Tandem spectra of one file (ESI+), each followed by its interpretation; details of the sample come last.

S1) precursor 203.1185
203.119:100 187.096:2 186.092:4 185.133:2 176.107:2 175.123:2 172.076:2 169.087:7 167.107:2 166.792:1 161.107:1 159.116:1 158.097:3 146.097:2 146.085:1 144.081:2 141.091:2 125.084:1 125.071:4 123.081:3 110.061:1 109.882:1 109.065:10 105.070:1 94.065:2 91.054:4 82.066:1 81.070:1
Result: Ion formula C12H15N2O+; adduct and structure open. Retention 212 s.
Peak formulas, by exact mass: 81.070 = C6H9+ loss of C6H6N2O; 82.066 = C5H8N+ loss of C7H7NO; 91.054 = C7H7+ loss of C5H8N2O; 94.065 = C6H8N+ loss of C6H7NO; 105.070 = C8H9+ loss of C4H6N2O; 109.065 = C7H9O+ loss of C5H6N2; 110.061 = C6H8NO+ loss of C6H7N; 123.081 = C8H11O+ loss of C4H4N2; 125.071 = C6H9N2O+ loss of C6H6; 144.081 = C10H10N+ loss of C2H5NO; 146.085 = C9H10N2+•; 146.097 = C10H12N+ loss of C2H3NO; 158.097 = C11H12N+ loss of CH3NO; 161.107 = C10H13N2+ loss of C2H2O; 172.076 = C11H10NO+ loss of CH5N; 175.123 = C11H15N2+ loss of CO; 176.107 = C11H14NO+ loss of HCN; 186.092 = C12H12NO+ loss of NH3; 203.119 = C12H15N2O+ precursor

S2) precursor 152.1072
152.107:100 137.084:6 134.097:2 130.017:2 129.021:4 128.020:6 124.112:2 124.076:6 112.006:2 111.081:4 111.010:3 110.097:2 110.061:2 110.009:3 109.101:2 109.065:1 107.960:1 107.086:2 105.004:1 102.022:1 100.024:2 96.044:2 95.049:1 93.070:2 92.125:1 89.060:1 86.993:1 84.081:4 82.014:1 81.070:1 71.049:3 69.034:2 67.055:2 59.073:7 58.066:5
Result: Ion formula C9H14NO+; adduct and structure open. Retention 207 s.
Peak formulas, by exact mass: 58.066 = C3H8N+ loss of C6H6O; 67.055 = C5H7+ loss of C4H7NO; 69.034 = C4H5O+ loss of C5H9N; 71.049 = C4H7O+ loss of C5H7N; 81.070 = C6H9+ loss of C3H5NO; 84.081 = C5H10N+ loss of C4H4O; 93.070 = C7H9+ loss of C2H5NO; 95.049 = C6H7O+ loss of C3H7N; 96.044 = C5H6NO+ loss of C4H8; 107.086 = C8H11+ loss of CH3NO; 109.065 = C7H9O+ loss of C2H5N; 109.101 = C8H13+ loss of HNCO; 110.061 = C6H8NO+ loss of C3H6; 110.097 = C7H12N+ loss of C2H2O; 111.081 = C7H11O+ loss of C2H3N; 124.076 = C7H10NO+ loss of C2H4; 124.112 = C8H14N+ loss of CO; 134.097 = C9H12N+ loss of H2O; 137.084 = C8H11NO+•; 152.107 = C9H14NO+ precursor

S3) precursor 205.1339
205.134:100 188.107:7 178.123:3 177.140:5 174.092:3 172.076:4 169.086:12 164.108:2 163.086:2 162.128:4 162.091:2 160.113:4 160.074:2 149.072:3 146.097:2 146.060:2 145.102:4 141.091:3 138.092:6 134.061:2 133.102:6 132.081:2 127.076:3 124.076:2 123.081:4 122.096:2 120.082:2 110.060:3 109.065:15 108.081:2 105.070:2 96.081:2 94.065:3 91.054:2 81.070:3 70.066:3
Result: Ion formula C12H17N2O+; adduct and structure open. Retention 211 s.
Peak formulas, by exact mass: 70.066 = C4H8N+ loss of C8H9NO; 81.070 = C6H9+ loss of C6H8N2O; 91.054 = C7H7+ loss of C5H10N2O; 94.065 = C6H8N+ loss of C6H9NO; 96.081 = C6H10N+ loss of C6H7NO; 105.070 = C8H9+ loss of C4H8N2O; 108.081 = C7H10N+ loss of C5H7NO; 109.065 = C7H9O+ loss of C5H8N2; 110.060 = C6H8NO+ loss of C6H9N; 120.082 = C8H10N+ loss of C4H7NO; 122.096 = C8H12N+ loss of C4H5NO; 123.081 = C8H11O+ loss of C4H6N2; 124.076 = C7H10NO+ loss of C5H7N; 132.081 = C9H10N+ loss of C3H7NO; 133.102 = C10H13+ loss of C2H4N2O; 134.061 = C8H8NO+ loss of C4H9N; 138.092 = C8H12NO+ loss of C4H5N; 145.102 = C11H13+ loss of CH4N2O; 146.060 = C9H8NO+ loss of C3H9N; 146.097 = C10H12N+ loss of C2H5NO; 149.072 = C8H9N2O+ loss of C4H8; 160.113 = C11H14N+ loss of CH3NO; 162.091 = C10H12NO+ loss of C2H5N; 162.128 = C11H16N+ loss of HNCO; 163.086 = C9H11N2O+ loss of C3H6; 164.108 = C10H14NO+ loss of C2H3N; 174.092 = C11H12NO+ loss of CH5N; 177.140 = C11H17N2+ loss of CO; 178.123 = C11H16NO+ loss of HCN; 188.107 = C12H14NO+ loss of NH3; 205.134 = C12H17N2O+ precursor

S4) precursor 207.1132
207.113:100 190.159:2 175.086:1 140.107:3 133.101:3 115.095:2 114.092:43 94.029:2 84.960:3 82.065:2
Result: Ion formula C11H15N2O2+; adduct and structure open. Retention 214 s.
Peak formulas, by exact mass: 82.065 = C5H8N+ loss of C6H7NO2; 94.029 = C5H4NO+ loss of C6H11NO; 114.092 = C6H12NO+ loss of C5H3NO; 133.101 = C10H13+ loss of CH2N2O2; 140.107 = C8H14NO+ loss of C3HNO; 207.113 = C11H15N2O2+ precursor
Possible structures for C11H16N2O3 [M+H-H2O]+ (probability): COC1CC(CO)N(C(=O)c2ccc[nH]2)C1 21%; other 79%

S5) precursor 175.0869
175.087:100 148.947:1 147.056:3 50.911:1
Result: Likely formula C10H10N2O ([M+H]+, ion C10H11N2O+). Retention 205 s.
Peak formulas, by exact mass: 147.056 = C8H7N2O+ loss of C2H4; 175.087 = C10H11N2O+ precursor
Possible structures for C10H10N2O [M+H]+ (probability): 1-ethylquinazolin-4-one, CCn1cnc(=O)c2ccccc21 8%; 6-ethoxycinnoline, CCOc1ccc2nnccc2c1 7%; 3-ethoxy-1,5-naphthyridine, CCOc1cnc2cccnc2c1 5%; other 80%

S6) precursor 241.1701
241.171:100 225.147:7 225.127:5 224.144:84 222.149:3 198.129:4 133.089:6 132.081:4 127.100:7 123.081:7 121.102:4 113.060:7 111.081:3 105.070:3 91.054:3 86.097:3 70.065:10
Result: Ion formula C16H21N2+; adduct and structure open. Retention 208 s.
Peak formulas, by exact mass: 70.065 = C4H8N+ loss of C12H13N; 91.054 = C7H7+ loss of C9H14N2; 121.102 = C9H13+ loss of C7H8N2; 132.081 = C9H10N+ loss of C7H11N; 198.129 = C14H16N+ loss of C2H5N; 224.144 = C16H18N+ loss of NH3; 241.171 = C16H21N2+ precursor

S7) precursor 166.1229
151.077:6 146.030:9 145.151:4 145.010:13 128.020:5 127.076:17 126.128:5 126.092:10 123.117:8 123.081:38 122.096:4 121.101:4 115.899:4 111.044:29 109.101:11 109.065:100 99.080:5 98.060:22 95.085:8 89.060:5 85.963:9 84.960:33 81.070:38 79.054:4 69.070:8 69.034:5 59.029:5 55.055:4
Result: Ion formula C10H16NO+; adduct and structure open. Retention 206 s.
Peak formulas, by exact mass: 55.055 = C4H7+ loss of C6H9NO; 69.034 = C4H5O+ loss of C6H11N; 69.070 = C5H9+ loss of C5H7NO; 79.054 = C6H7+ loss of C4H9NO; 81.070 = C6H9+ loss of C4H7NO; 95.085 = C7H11+ loss of C3H5NO; 98.060 = C5H8NO+ loss of C5H8; 99.080 = C6H11O+ loss of C4H5N; 109.065 = C7H9O+ loss of C3H7N; 109.101 = C8H13+ loss of C2H3NO; 122.096 = C8H12N+ loss of C2H4O; 123.081 = C8H11O+ loss of C2H5N; 123.117 = C9H15+ loss of HNCO; 126.092 = C7H12NO+ loss of C3H4

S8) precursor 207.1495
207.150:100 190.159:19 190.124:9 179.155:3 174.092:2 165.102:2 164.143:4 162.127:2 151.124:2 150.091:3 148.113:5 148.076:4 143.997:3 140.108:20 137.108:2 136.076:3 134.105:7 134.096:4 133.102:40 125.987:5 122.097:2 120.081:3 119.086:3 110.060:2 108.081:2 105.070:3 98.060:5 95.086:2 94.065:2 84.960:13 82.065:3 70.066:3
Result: Likely formula C12H18N2O ([M+H]+, ion C12H19N2O+). Retention 211 s.
Peak formulas, by exact mass: 70.066 = C4H8N+ loss of C8H11NO; 82.065 = C5H8N+ loss of C7H11NO; 94.065 = C6H8N+ loss of C6H11NO; 95.086 = C7H11+ loss of C5H8N2O; 98.060 = C5H8NO+ loss of C7H11N; 105.070 = C8H9+ loss of C4H10N2O; 108.081 = C7H10N+ loss of C5H9NO; 110.060 = C6H8NO+ loss of C6H11N; 119.086 = C9H11+ loss of C3H8N2O; 120.081 = C8H10N+ loss of C4H9NO; 122.097 = C8H12N+ loss of C4H7NO; 133.102 = C10H13+ loss of C2H6N2O; 134.096 = C9H12N+ loss of C3H7NO; 136.076 = C8H10NO+ loss of C4H9N; 137.108 = C8H13N2+ loss of C4H6O; 140.108 = C8H14NO+ loss of C4H5N; 148.076 = C9H10NO+ loss of C3H9N; 148.113 = C10H14N+ loss of C2H5NO; 150.091 = C9H12NO+ loss of C3H7N; 151.124 = C9H15N2+ loss of C3H4O; 164.143 = C11H18N+ loss of HNCO; 165.102 = C9H13N2O+ loss of C3H6; 179.155 = C11H19N2+ loss of CO; 190.124 = C12H16NO+ loss of NH3; 207.150 = C12H19N2O+ precursor

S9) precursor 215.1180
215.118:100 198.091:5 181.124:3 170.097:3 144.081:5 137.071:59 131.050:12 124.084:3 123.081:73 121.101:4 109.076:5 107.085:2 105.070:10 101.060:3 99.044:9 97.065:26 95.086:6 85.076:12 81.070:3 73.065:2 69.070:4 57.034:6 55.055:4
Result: Ion formula C13H15N2O+; adduct and structure open. Retention 207 s.
Peak formulas, by exact mass: 55.055 = C4H7+ loss of C9H8N2O; 57.034 = C3H5O+ loss of C10H10N2; 69.070 = C5H9+ loss of C8H6N2O; 81.070 = C6H9+ loss of C7H6N2O; 85.076 = C4H9N2+ loss of C9H6O; 95.086 = C7H11+ loss of C6H4N2O; 97.065 = C6H9O+ loss of C7H6N2; 105.070 = C8H9+ loss of C5H6N2O; 109.076 = C6H9N2+ loss of C7H6O; 121.101 = C9H13+ loss of C4H2N2O; 123.081 = C8H11O+ loss of C5H4N2; 131.050 = C9H7O+ loss of C4H8N2; 137.071 = C7H9N2O+ loss of C6H6; 144.081 = C10H10N+ loss of C3H5NO; 198.091 = C13H12NO+ loss of NH3; 215.118 = C13H15N2O+ precursor

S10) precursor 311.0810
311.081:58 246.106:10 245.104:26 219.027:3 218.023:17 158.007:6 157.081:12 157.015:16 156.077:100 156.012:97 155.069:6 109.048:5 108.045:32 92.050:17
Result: Neutral formula C12H14N4O4S ([M+H]+); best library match Sulfadimethoxine, SMILES c1cc(N)ccc1S(=O)(=O)Nc1cc(OC)nc(OC)n1. The spectrum does not separate it from Sulfadoxine (COc1ncnc(NS(=O)(=O)c2ccc(N)cc2)c1OC). Class: Benzenoids > Benzene and substituted derivatives. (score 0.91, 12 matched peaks). Retention 205 s.
Peak formulas, by exact mass: 92.050 = C6H6N+; 108.045 = C6H6NO+; 156.012 = C6H6NO2S+ loss of C6H9N3O2; 156.077 = C6H10N3O2+ loss of C6H5NO2S; 218.023 = C6H8N3O4S+ loss of C6H7N; 245.104 = C12H13N4O2+ loss of H2O2S; 311.081 = C12H15N4O4S+ precursor

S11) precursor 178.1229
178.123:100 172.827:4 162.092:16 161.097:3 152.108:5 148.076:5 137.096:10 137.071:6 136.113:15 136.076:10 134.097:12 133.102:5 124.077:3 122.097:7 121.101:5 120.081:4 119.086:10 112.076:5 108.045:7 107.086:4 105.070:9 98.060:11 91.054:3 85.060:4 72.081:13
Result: Ion formula C11H16NO+; adduct and structure open. Retention 206 s.
Peak formulas, by exact mass: 72.081 = C4H10N+ loss of C7H6O; 91.054 = C7H7+ loss of C4H9NO; 98.060 = C5H8NO+ loss of C6H8; 105.070 = C8H9+ loss of C3H7NO; 107.086 = C8H11+ loss of C3H5NO; 108.045 = C6H6NO+ loss of C5H10; 112.076 = C6H10NO+ loss of C5H6; 119.086 = C9H11+ loss of C2H5NO; 120.081 = C8H10N+ loss of C3H6O; 121.101 = C9H13+ loss of C2H3NO; 122.097 = C8H12N+ loss of C3H4O; 124.077 = C7H10NO+ loss of C4H6; 133.102 = C10H13+ loss of CH3NO; 134.097 = C9H12N+ loss of C2H4O; 136.076 = C8H10NO+ loss of C3H6; 136.113 = C9H14N+ loss of C2H2O; 137.096 = C9H13O+ loss of C2H3N; 148.076 = C9H10NO+ loss of C2H6; 152.108 = C9H14NO+ loss of C2H2; 161.097 = C11H13O+ loss of NH3; 162.092 = C10H12NO+ loss of CH4; 178.123 = C11H16NO+ precursor

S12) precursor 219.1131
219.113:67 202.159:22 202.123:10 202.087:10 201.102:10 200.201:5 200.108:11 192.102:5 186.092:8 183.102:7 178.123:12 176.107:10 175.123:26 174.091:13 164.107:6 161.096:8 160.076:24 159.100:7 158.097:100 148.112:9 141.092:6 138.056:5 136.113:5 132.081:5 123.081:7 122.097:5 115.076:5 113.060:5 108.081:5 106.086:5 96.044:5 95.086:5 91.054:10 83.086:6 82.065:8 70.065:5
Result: Likely formula C12H14N2O2 ([M+H]+, ion C12H15N2O2+). Retention 205 s.
Peak formulas, by exact mass: 70.065 = C4H8N+ loss of C8H7NO2; 82.065 = C5H8N+ loss of C7H7NO2; 83.086 = C6H11+ loss of C6H4N2O2; 91.054 = C7H7+ loss of C5H8N2O2; 95.086 = C7H11+ loss of C5H4N2O2; 96.044 = C5H6NO+ loss of C7H9NO; 108.081 = C7H10N+ loss of C5H5NO2; 113.060 = C6H9O2+ loss of C6H6N2; 115.076 = C6H11O2+ loss of C6H4N2; 122.097 = C8H12N+ loss of C4H3NO2; 123.081 = C8H11O+ loss of C4H4N2O; 132.081 = C9H10N+ loss of C3H5NO2; 136.113 = C9H14N+ loss of C3HNO2; 138.056 = C7H8NO2+ loss of C5H7N; 141.092 = C8H13O2+ loss of C4H2N2; 148.112 = C10H14N+ loss of C2HNO2; 158.097 = C11H12N+ loss of CH3NO2; 160.076 = C10H10NO+ loss of C2H5NO; 161.096 = C11H13O+ loss of CH2N2O; 164.107 = C10H14NO+ loss of C2HNO; 174.091 = C11H12NO+ loss of CH3NO; 175.123 = C11H15N2+ loss of CO2; 176.107 = C11H14NO+ loss of HNCO; 192.102 = C11H14NO2+ loss of HCN; 201.102 = C12H13N2O+ loss of H2O; 202.087 = C12H12NO2+ loss of NH3; 219.113 = C12H15N2O2+ precursor
Possible structures for C12H14N2O2 [M+H]+ (probability): 1-Methyltryptophan, Cn1cc(CC(N)C(=O)O)c2ccccc21 14%; 1-(1H-indol-3-yl)propan-2-ylcarbamic acid, CC(Cc1c[nH]c2ccccc12)NC(=O)O 6%; 5-Methyl-DL-tryptophan, Cc1ccc2[nH]cc(CC(N)C(=O)O)c2c1 4%; other 76%

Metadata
Organism: Homo sapiens
Instrument: Q Exactive
Treatment: hydrogen peroxide bleaching
Method: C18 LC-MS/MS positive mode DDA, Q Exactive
Material: tooth crown (enamel and dentin)
Study: phase 3 300 human teeth samples
Keywords: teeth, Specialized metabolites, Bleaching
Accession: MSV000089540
